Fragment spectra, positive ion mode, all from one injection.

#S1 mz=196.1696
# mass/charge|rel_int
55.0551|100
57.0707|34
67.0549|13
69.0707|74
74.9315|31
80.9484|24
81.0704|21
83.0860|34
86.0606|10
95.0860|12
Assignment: Assigned ions: 69.0707 C5H9+, 57.0707 C4H9+, 55.0551 C4H7+. Composition C12H22NO+; not identified further. Estimated probability 1.00. Eluted at 0.8 min.

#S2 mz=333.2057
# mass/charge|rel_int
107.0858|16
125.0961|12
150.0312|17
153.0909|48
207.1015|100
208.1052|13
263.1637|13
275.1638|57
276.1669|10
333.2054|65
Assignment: Main product ions: 275.1638 C17H23O3+, 207.1015 C12H15O3+, 153.0909 C9H13O2+. Ion C20H29O4+, likely [M+H]+ of C20H28O4; structure open. Likely class: Benzopyrans. Estimated probability 0.97. Eluted at 0.9 min.
Structure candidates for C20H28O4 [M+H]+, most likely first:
- Cannabichromanon, CCCCCc1cc(O)c2c(c1)OC(C)(C)C(CCC(C)=O)C2=O: 0.53
- none of these: 0.47

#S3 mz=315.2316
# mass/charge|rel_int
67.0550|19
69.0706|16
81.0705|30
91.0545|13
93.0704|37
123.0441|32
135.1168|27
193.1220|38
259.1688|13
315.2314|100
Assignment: Main product ions: 193.1220 C12H17O2+, 123.0441 C7H7O2+, 93.0704 C7H9+, 81.0705 C6H9+. Ion C21H31O2+, likely [M+H]+ of C21H30O2; structure open. Estimated probability 0.97. Eluted at 0.9 min.
Structure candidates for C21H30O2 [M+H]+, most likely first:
- delta9-Tetrahydrocannabinol, CCCCCc1cc(O)c2c(c1)OC(C)(C)C1CCC(C)=CC21: 0.16
- Cannabidiol, C=C(C)C1CCC(C)=CC1c1c(O)cc(CCCCC)cc1O: 0.14
- C=C(C)C1CC(C)C=CC1c1c(O)cc(CCCCC)cc1O: 0.04
- C=C(C)C1CCC=C(C)C1c1c(O)cc(CCCCC)cc1O: 0.04
- none of these: 0.62

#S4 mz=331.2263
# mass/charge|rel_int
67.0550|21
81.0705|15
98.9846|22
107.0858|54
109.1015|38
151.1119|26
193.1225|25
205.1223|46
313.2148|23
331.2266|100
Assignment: Fragments: 205.1223 C13H17O2+, 109.1015 C8H13+, 107.0858 C8H11+. Composition C21H31O3+; not identified further. Estimated probability 1.00. Eluted at 0.9 min.

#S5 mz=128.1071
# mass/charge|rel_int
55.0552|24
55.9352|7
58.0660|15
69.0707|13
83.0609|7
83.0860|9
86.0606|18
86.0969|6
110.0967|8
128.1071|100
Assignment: Main product ions: 86.0606 C4H8NO+, 69.0707 C5H9+, 58.0660 C3H8N+, 55.0552 C4H7+. Composition C7H14NO+; not identified further. Estimated probability 0.99. Eluted at 1.0 min.

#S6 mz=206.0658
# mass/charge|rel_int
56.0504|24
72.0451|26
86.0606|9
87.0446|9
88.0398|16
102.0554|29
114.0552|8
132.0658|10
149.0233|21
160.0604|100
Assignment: Peaks explained: 160.0604 C6H10NO4+, 102.0554 C4H8NO2+. Ion C7H12NO6+, likely [M+H]+ of C7H11NO6; structure open. Likely class: Carboxylic acids and derivatives. Estimated probability 0.98. Eluted at 1.0 min.
Structure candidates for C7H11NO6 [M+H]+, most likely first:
- 2-[bis(carboxymethyl)amino]propanoic acid, CC(C(=O)O)N(CC(=O)O)CC(=O)O: 0.18
- CC(=CN(CC(=O)O)CC(=O)O)OO: 0.04
- none of these: 0.78

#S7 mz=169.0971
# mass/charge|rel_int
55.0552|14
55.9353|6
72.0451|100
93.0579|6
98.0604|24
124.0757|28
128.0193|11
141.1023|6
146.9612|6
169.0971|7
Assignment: Peaks explained: 141.1023 C7H13N2O+, 124.0757 C7H10NO+, 98.0604 C5H8NO+, 72.0451 C3H6NO+, 55.0552 C4H7+. Composition C8H13N2O2+; not identified further. Estimated probability 0.99. Eluted at 1.1 min.

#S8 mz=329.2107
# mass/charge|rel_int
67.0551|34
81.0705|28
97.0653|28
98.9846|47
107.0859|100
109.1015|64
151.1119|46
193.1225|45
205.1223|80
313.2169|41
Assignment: Assigned ions: 205.1223 C13H17O2+, 193.1225 C12H17O2+, 151.1119 C10H15O+, 109.1015 C8H13+, 107.0859 C8H11+, 67.0551 C5H7+. Composition C21H29O3+; not identified further. Estimated probability 0.98. Eluted at 1.1 min.

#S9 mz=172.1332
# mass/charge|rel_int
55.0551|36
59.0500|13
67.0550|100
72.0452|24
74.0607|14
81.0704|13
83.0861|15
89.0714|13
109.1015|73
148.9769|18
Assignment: Composition C9H18NO2+; not identified further. Estimated probability 1.00. Eluted at 1.3 min.

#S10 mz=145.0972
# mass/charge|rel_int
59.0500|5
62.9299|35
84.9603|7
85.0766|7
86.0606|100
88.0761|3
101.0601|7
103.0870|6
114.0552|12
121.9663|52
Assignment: Assigned ions: 114.0552 C5H8NO2+, 103.0870 C4H11N2O+, 101.0601 C5H9O2+, 86.0606 C4H8NO+, 85.0766 C4H9N2+, 59.0500 C3H7O+. Ion C6H13N2O2+, likely [M+H]+ of C6H12N2O2; structure open. Likely class: Carboxylic acids and derivatives. Estimated probability 0.92. Eluted at 1.4 min.
Structure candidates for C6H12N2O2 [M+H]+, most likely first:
- N,N'-Diacetylethylenediamine, CC(=O)NCCNC(C)=O: 0.13
- none of these: 0.87

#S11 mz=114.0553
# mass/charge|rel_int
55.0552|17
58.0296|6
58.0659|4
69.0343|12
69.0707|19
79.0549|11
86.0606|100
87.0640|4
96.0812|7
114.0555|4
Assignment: Assigned ions: 86.0606 C4H8NO+, 69.0343 C4H5O+, 58.0296 C2H4NO+, 55.0552 C4H7+. Composition C5H8NO2+; not identified further. Estimated probability 1.00. Eluted at 1.4 min.
Structure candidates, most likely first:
- Glutarimide, O=C1CCCC(=O)N1 as [M+H]+: 0.08
- glutaramic acid, NC(=O)CCCC(=O)O as [M+H-H2O]+: 0.04
- 5-aminolevulinic acid, NCC(=O)CCC(=O)O as [M+H-H2O]+: 0.03
- none of these: 0.85

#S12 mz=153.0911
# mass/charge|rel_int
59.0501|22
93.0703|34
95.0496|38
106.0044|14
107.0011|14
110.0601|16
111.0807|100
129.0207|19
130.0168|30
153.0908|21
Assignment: Fragment formulas: 111.0807 C7H11O+, 95.0496 C6H7O+, 93.0703 C7H9+. Composition C9H13O2+; not identified further. Estimated probability 0.97. Eluted at 1.4 min.

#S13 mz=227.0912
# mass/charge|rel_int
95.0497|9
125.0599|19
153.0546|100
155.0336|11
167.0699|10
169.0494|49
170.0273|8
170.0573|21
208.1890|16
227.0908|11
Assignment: Peaks explained: 169.0494 C8H9O4+, 153.0546 C8H9O3+, 125.0599 C7H9O2+. Ion C11H15O5+, likely [M+H]+ of C11H14O5; structure open. Estimated probability 0.99. Eluted at 1.6 min.
Structure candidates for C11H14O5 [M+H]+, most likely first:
- 2,6-dimethoxy-1-acetonylquinol, COC1=CC(=O)C=C(OC)C1(O)CC(C)=O: 0.43
- none of these: 0.57

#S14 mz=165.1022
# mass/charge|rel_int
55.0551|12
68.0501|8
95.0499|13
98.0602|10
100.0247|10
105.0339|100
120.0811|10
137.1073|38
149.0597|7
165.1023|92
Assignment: Fragment formulas: 137.1073 C8H13N2+, 105.0339 C7H5O+, 95.0499 C6H7O+, 55.0551 C4H7+. Composition C9H13N2O+; not identified further. Estimated probability 0.92. Eluted at 1.6 min.

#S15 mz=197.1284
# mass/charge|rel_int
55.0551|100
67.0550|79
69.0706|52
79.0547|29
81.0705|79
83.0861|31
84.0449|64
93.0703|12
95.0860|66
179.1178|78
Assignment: Composition C10H17N2O2+; not identified further. Estimated probability 0.93. Eluted at 1.7 min.

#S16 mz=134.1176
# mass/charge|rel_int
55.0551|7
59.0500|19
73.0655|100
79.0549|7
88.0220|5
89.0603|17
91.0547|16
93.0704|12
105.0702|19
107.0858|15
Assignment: Peaks explained: 89.0603 C4H9O2+, 73.0655 C4H9O+, 59.0500 C3H7O+, 55.0551 C4H7+. Composition C6H16NO2+; not identified further. Estimated probability 0.98. Eluted at 1.8 min.

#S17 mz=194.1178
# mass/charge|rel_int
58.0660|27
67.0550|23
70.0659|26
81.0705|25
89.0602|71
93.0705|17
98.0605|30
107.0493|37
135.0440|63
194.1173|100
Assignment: Peaks explained: 135.0440 C8H7O2+, 107.0493 C7H7O+. Composition C11H16NO2+; not identified further. Estimated probability 1.00. Eluted at 2.0 min.

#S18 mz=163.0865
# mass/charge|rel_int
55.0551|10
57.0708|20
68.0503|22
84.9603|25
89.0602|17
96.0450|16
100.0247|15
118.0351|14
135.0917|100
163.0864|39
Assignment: Fragment formulas: 135.0917 C8H11N2+, 68.0503 C4H6N+. Composition C9H11N2O+; not identified further. Estimated probability 0.96. Eluted at 2.1 min.
Structure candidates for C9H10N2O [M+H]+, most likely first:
- 4-(2-formylpyrrol-1-yl)butanenitrile, N#CCCCn1cccc1C=O: 0.08
- 4-(5-formyl-1H-pyrrol-2-yl)butanenitrile, N#CCCCc1ccc(C=O)[nH]1: 0.04
- bis(1H-pyrrol-2-yl)methanol, OC(c1ccc[nH]1)c1ccc[nH]1: 0.03
- none of these: 0.85

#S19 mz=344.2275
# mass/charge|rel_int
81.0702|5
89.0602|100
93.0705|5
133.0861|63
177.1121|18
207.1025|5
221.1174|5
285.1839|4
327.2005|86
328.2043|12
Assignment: Fragments: 177.1121 C8H17O4+, 133.0861 C6H13O3+, 89.0602 C4H9O2+. Best structure, with high confidence: heptaethylene glycol, OCCOCCOCCOCCOCCOCCOCCO (C14H30O8, [M+NH4]+). Likely class: Organooxygen compounds. Estimated probability 0.93. Eluted at 2.4 min.
Structure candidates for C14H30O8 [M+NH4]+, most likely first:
- heptaethylene glycol, OCCOCCOCCOCCOCCOCCOCCO: 0.93
- none of these: 0.07

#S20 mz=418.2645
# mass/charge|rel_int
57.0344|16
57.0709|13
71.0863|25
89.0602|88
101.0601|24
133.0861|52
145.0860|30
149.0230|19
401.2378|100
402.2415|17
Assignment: Fragment formulas: 401.2378 C17H37O10+, 133.0861 C6H13O3+, 89.0602 C4H9O2+. Ion C17H40NO10+, likely [M+NH4]+ of C17H36O10; structure open. Likely class: Glycerolipids. Estimated probability 0.94. Eluted at 2.5 min.
Structure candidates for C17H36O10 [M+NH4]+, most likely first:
- OCCOCCOCCOCCOCCOCC(O)COCCOCCO (in silico): 0.08
- OCCOCCOCCOCCOCC(O)COCCOCCOCCO (in silico): 0.07
- none of these: 0.85

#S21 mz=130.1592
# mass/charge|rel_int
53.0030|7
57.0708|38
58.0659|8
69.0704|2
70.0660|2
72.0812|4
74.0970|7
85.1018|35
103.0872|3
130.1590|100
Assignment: Peaks explained: 85.1018 C6H13+, 74.0970 C4H12N+, 58.0659 C3H8N+, 57.0708 C4H9+. Composition C8H20N+; not identified further. Likely class: Organonitrogen compounds. Estimated probability 0.97. Eluted at 2.6 min.

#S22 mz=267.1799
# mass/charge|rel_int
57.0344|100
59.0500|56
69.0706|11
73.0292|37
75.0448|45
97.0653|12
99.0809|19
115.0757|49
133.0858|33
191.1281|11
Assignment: Assigned ions: 115.0757 C6H11O2+, 75.0448 C3H7O2+, 59.0500 C3H7O+, 57.0344 C3H5O+. Ion C12H27O6+, likely [M+H]+ of C12H26O6; structure open. Estimated probability 0.99. Eluted at 2.7 min.
Structure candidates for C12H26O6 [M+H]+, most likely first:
- 1-[2,3-bis(2-hydroxypropoxy)propoxy]propan-2-ol, CC(O)COCC(COCC(C)O)OCC(C)O: 0.09
- 3-[2,3-bis(3-hydroxypropoxy)propoxy]propan-1-ol, OCCCOCC(COCCCO)OCCCO: 0.06
- none of these: 0.85

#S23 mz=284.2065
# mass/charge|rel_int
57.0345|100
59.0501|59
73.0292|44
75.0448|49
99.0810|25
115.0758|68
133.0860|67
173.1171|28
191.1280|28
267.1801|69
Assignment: Peaks explained: 267.1801 C12H27O6+, 115.0758 C6H11O2+, 57.0345 C3H5O+. Ion C12H30NO6+, likely [M+NH4]+ of C12H26O6; structure open. Estimated probability 0.98. Eluted at 2.7 min.
Structure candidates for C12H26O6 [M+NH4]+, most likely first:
- 1-[2,3-bis(2-hydroxypropoxy)propoxy]propan-2-ol, CC(O)COCC(COCC(C)O)OCC(C)O: 0.30
- 3-[2,3-bis(3-hydroxypropoxy)propoxy]propan-1-ol, OCCCOCC(COCCCO)OCCCO: 0.04
- none of these: 0.66

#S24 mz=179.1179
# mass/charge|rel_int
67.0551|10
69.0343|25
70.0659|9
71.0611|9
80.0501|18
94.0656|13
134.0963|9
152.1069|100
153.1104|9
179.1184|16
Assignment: Composition C10H15N2O+; not identified further. Estimated probability 1.00. Eluted at 2.8 min.

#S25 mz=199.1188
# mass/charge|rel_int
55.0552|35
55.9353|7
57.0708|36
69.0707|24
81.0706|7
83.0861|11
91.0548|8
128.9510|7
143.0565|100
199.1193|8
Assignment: Main product ions: 143.0565 C4H7N4O2+, 57.0708 C4H9+, 55.0552 C4H7+. Ion C8H15N4O2+, likely [M+H]+ of C8H14N4O2; structure open. Estimated probability 0.91. Eluted at 2.8 min.

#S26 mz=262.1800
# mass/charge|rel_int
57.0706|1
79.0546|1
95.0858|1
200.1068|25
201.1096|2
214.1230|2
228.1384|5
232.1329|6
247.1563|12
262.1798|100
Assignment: Fragment formulas: 232.1329 C14H18NO2+, 200.1068 C13H14NO+. Composition C16H24NO2+; not identified further. Estimated probability 0.99. Eluted at 2.9 min.

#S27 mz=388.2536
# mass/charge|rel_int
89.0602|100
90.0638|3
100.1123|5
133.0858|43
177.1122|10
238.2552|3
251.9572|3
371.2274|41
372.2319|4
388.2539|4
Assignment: Fragments: 371.2274 C16H35O9+, 177.1122 C8H17O4+, 133.0858 C6H13O3+, 89.0602 C4H9O2+. Best structure, with high confidence: Octaethylene glycol, OCCOCCOCCOCCOCCOCCOCCOCCO (C16H34O9, [M+NH4]+). Likely class: Organooxygen compounds. Estimated probability 0.90. Eluted at 2.9 min.
Structure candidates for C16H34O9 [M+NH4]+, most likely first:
- Octaethylene glycol, OCCOCCOCCOCCOCCOCCOCCOCCO: 0.90
- none of these: 0.10

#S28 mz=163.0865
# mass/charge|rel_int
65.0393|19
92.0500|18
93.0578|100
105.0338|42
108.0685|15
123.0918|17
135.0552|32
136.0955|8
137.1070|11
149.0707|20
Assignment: Main product ions: 135.0552 C7H7N2O+, 105.0338 C7H5O+. Composition C9H11N2O+; not identified further. Estimated probability 0.96. Eluted at 3.1 min.

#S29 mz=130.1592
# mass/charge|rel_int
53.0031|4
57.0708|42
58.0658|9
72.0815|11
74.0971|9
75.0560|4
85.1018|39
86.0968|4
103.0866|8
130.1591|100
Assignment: Peaks explained: 85.1018 C6H13+, 74.0971 C4H12N+, 72.0815 C4H10N+, 57.0708 C4H9+. Composition C8H20N+; not identified further. Likely class: Organonitrogen compounds. Estimated probability 0.97. Eluted at 3.2 min.

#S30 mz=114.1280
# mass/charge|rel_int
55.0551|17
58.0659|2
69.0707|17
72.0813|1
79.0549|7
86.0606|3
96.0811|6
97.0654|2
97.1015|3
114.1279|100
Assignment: Fragment formulas: 97.1015 C7H13+, 69.0707 C5H9+, 58.0659 C3H8N+, 55.0551 C4H7+. Ion C7H16N+, likely [M+H]+ of C7H15N; structure open. Estimated probability 0.97. Eluted at 3.3 min.
Structure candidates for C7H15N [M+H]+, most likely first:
- Azocane, C1CCCNCCC1: 0.11
- 2,6-Dimethylpiperidine, CC1CCCC(C)N1: 0.05
- 2-ethylpiperidine, CCC1CCCCN1: 0.05
- 2,4-dimethylpiperidine, CC1CCNC(C)C1: 0.04
- none of these: 0.75

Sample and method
Study organism: Water
Material: drinking water passive sampler extract
Method: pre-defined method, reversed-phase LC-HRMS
Keywords: Network
MassIVE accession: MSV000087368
